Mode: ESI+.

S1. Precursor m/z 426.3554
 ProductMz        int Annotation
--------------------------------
   85.0277        859  C4H5O2+
   95.0832         89   C7H11+
  105.0691         90    C8H9+
  109.1011        120   C8H13+
  121.1001        123   C9H13+
  123.0383        103
  123.0784         96  C8H11O+
  123.1154        112   C9H15+
  133.0999        104  C10H13+
  135.1158        174  C10H15+
  144.0999        157 C7H14NO2+
  149.0942        450 C10H13O+
  151.0746        114 C9H11O2+
  161.1326        102  C12H17+
  181.0819        108
  187.1463         92  C14H19+
  201.1637        102  C15H21+
  215.1763         90  C16H23+
  237.1072        123
  367.2818        129 C22H39O4+ loss of C3H9N
  371.2915        340
  426.3543        999 C25H48NO4+ precursor
Annotation: [M+H]+ of CAR 18:1, C25H47NO4 (rule-based lipid annotation). Double-bond position and branching are not determined. Eluted at 417 s.

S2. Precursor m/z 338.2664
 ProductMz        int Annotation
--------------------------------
   67.0546        143    C5H7+
   81.0697        447    C6H9+
   93.0697        163    C7H9+
   95.0848        393   C7H11+
  109.0995        238   C8H13+
  121.1041        159
  123.0807        189  C8H11O+
  123.1168        135   C9H15+
  135.1170        149  C10H15+
  145.0997        132  C11H13+
  149.1299        127
  159.1153        140  C12H15+
  161.1277        134
  177.1257        232 C12H17O+
  212.1634        202 C12H22NO2+
  238.1773        190 C14H24NO2+
  261.2198        185 C18H29O+ loss of C2H7NO2
  278.2466        598 C18H32NO+ loss of C2H4O2
  279.2283        232 C18H31O2+ loss of C2H5NO
  296.2558        999 C18H34NO2+ loss of C2H2O
  297.2613        161
  338.2658        349 C20H36NO3+ precursor
Annotation: Composition C20H36NO3+; not identified further. Eluted at 423 s.

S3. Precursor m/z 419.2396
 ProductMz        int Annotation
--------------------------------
   81.0700         80    C6H9+
   95.0846        139   C7H11+
  107.0846        116   C8H11+
  121.1009         76   C9H13+
  133.0997        126  C10H13+
  135.1154        106  C10H15+
  147.1152        108  C11H15+
  149.0942        185 C10H13O+
  149.1299         83  C11H17+
  161.1320        102  C12H17+
  169.0835         84 C9H13O3+
  181.0838         91 C10H13O3+
  182.0558         91
  195.0981         93
  197.0793        999 C10H13O4+
  198.0830         96
  205.0853         80 C12H13O3+
  219.0990        102 C13H15O3+
  231.1003        156 C14H15O3+
  235.0961         80 C13H15O4+
  237.1103         73 C13H17O4+
  399.3223         97
Annotation: Composition C24H35O6+; not identified further. Likely class: Prenol lipids. Eluted at 414 s.

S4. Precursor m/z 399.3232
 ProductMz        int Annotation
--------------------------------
   95.0850        634   C7H11+
  105.0695        314    C8H9+
  107.0850        476   C8H11+
  109.1009        678   C8H13+
  119.0853        376   C9H11+
  121.1003        546   C9H13+
  123.1161        350   C9H15+
  133.1002        617  C10H13+
  135.1161        616  C10H15+
  145.0995        303  C11H13+
  147.1155        864  C11H15+
  149.1315        543  C11H17+
  159.1148        284  C12H15+
  161.1309        831  C12H17+
  163.1464        360  C12H19+
  175.1464        528  C13H19+
  189.1628        453  C14H21+
  201.1622        549  C15H21+
  203.1772        353  C15H23+
  215.1778        622  C16H23+
  289.2144        266 C19H29O2+
  399.3214        999 C27H43O2+ precursor
Annotation: Composition C27H43O2+; not identified further. Likely class: Steroids and steroid derivatives. Eluted at 417 s.

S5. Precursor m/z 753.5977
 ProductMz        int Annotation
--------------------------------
  121.0999         37
  135.1159         80  C10H15+
  149.1315        117  C11H17+
  151.1109         36
  163.1469        105  C12H19+
  177.1629         71  C13H21+
  181.1210         41 C11H17O2+
  191.1768         43  C14H23+
  195.1369        116 C12H19O2+
  205.1571         43 C14H21O+
  209.1523         66 C13H21O2+
  217.1933         42  C16H25+
  223.1663         38
  249.1825         81 C16H25O2+
  263.1990         68 C17H27O2+
  277.2134         36
  323.2711        106  C24H35+
  324.2739         36
  341.2816        200 C24H37O+
  342.2844         44
  359.2920        999 C24H39O2+
  360.2952        258
Annotation: Composition C48H81O6+; not identified further. Likely class: Steroids and steroid derivatives. Eluted at 420 s.

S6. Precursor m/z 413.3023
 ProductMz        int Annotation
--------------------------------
   81.0695        143    C6H9+
   95.0846        202   C7H11+
   97.0640        149   C6H9O+
  107.0864        209   C8H11+
  109.1003        195   C8H13+
  119.0835        147   C9H11+
  123.0427        240  C7H7O2+
  133.0997        129  C10H13+
  135.0783        196  C9H11O+
  135.1157        465  C10H15+
  137.0585        999  C8H9O2+
  138.0632        155
  147.1143        160  C11H15+
  161.1315        140  C12H17+
  163.0734        330 C10H11O2+
  165.0887        218 C10H13O2+
  175.1448        251
  177.0891        911 C11H13O2+
  189.0904        132 C12H13O2+
  191.1046        335 C12H15O2+
  203.1758        165
  397.3094        142
Annotation: Composition C27H41O3+; not identified further. Likely class: Prenol lipids. Eluted at 414 s.

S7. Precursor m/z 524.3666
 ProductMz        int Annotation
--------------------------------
   86.0958         53  C5H12N+
  104.1063        267 C5H14NO+
  124.9988         42 C2H6O4P+
  184.0717        999 C5H15NO4P+
  185.0740         58
  258.1078         25
  341.3009         43 C21H41O3+
  506.3583         47 C26H53NO6P+ loss of H2O
  524.3663        160 C26H55NO7P+ precursor
Annotation: lysophosphatidylcholine; LPC 18:0; C26H54NO7P; [M+H]+. Eluted at 438 s.

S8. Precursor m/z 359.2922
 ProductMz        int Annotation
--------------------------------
   81.0698        236    C6H9+
   93.0695        326    C7H9+
   95.0853        630   C7H11+
  105.0685        178    C8H9+
  107.0849        590   C8H11+
  109.1004        497   C8H13+
  119.0847        164   C9H11+
  121.1000        719   C9H13+
  123.1156        179   C9H15+
  133.1002        334  C10H13+
  135.1158        999  C10H15+
  147.1161        300  C11H15+
  149.1315        864  C11H17+
  163.1471        509  C12H19+
  175.1466        219  C13H19+
  177.1264        252 C12H17O+
  181.1221        175 C11H17O2+
  189.1620        220  C14H21+
  195.1370        197 C12H19O2+
  203.1769        167  C15H23+
  263.1973        179 C17H27O2+ loss of C7H12
  359.2914        461 C24H39O2+ precursor
Annotation: Composition C24H39O2+; not identified further. Likely class: Steroids and steroid derivatives. Eluted at 420 s.

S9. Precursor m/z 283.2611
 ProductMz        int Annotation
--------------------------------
   69.0695        416    C5H9+
   79.0535        394    C6H7+
   81.0692        582    C6H9+
   83.0852        792   C6H11+
   85.1008        160   C6H13+
   91.0533        187    C7H7+
   93.0691        861    C7H9+
   95.0847        763   C7H11+
   97.0641        593   C6H9O+
   97.1005        718   C7H13+
  107.0846        915   C8H11+
  109.0999        448   C8H13+
  111.0802        290  C7H11O+
  111.1156        168   C8H15+
  121.0999        877   C9H13+
  125.0954        330  C8H13O+
  135.1157        999  C10H15+
  139.1108        281  C9H15O+
  149.1310        577  C11H17+
  153.1260        203 C10H17O+
  163.1465        397
  177.1629        176
Annotation: Composition C18H35O2+; not identified further. Likely class: Fatty Acyls. Eluted at 431 s.

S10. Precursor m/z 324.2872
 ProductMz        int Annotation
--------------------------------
   62.0605        129  C2H8NO+
   67.0543        256    C5H7+
   69.0695        127    C5H9+
   79.0541        183    C6H7+
   81.0695        640    C6H9+
   91.0532        175    C7H7+
   93.0700        262    C7H9+
   95.0848        999   C7H11+
   96.0876         90
   98.0600        109  C5H8NO+
  105.0691        191    C8H9+
  107.0848        190   C8H11+
  109.1002        563   C8H13+
  119.0840        191   C9H11+
  121.0997        155   C9H13+
  123.1156        154   C9H15+
  133.0998        176  C10H13+
  135.1157        136  C10H15+
  147.1142        160
  161.1306        134  C12H17+
  306.2764        602 C20H36NO+ loss of H2O
  307.2639        198 C20H35O2+ loss of NH3
Annotation: Composition C20H38NO2+; not identified further. Eluted at 433 s.

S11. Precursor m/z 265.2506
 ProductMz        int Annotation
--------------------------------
   69.0696        243    C5H9+
   79.0536        307    C6H7+
   81.0699        397    C6H9+
   83.0848        361   C6H11+
   91.0532        192    C7H7+
   93.0688        587    C7H9+
   95.0851        999   C7H11+
   97.0642        301   C6H9O+
   97.1007        320   C7H13+
  107.0844        654   C8H11+
  109.0999        303   C8H13+
  111.0800        188  C7H11O+
  121.0997        901   C9H13+
  123.1151        180   C9H15+
  135.1169        628  C10H15+
  139.1098        156  C9H15O+
  149.1312        507  C11H17+
  163.1477        333  C12H19+
  165.1633        204  C12H21+
  177.1611        252 C13H21+ loss of C5H12O
  247.2416        414 C18H31+ loss of H2O
  265.2492        353 C18H33O+ precursor
Annotation: Composition C18H33O+; not identified further. Eluted at 430 s.

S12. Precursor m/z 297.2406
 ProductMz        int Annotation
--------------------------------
   67.0540        211    C5H7+
   79.0541        221    C6H7+
   81.0694        269    C6H9+
   83.0852        142   C6H11+
   93.0695        246    C7H9+
   95.0847        548   C7H11+
   97.1000        396   C7H13+
   99.0795         97  C6H11O+
  105.0682        160    C8H9+
  107.0849        343   C8H11+
  109.1003        323   C8H13+
  111.0797        148  C7H11O+
  119.0855        142   C9H11+
  121.0998        348   C9H13+
  123.0784        168  C8H11O+
  123.1155        130   C9H15+
  125.0961        208  C8H13O+
  135.1149        259  C10H15+
  147.1152        140  C11H15+
  149.1310        110  C11H17+
  169.1585        311 C11H21O+
  183.1367        999 C11H19O2+
Annotation: Composition C18H33O3+; not identified further. Eluted at 425 s.

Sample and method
Source: Mus musculus
Instrument: maXis
Preparation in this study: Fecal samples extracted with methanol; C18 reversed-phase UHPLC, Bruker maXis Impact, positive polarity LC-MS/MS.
Sample: method: C18 RP-UHPLC, positive mode, maXis Impact; extract: methanol; material: feces
Dataset: SEED Mouse Fecal
Accession: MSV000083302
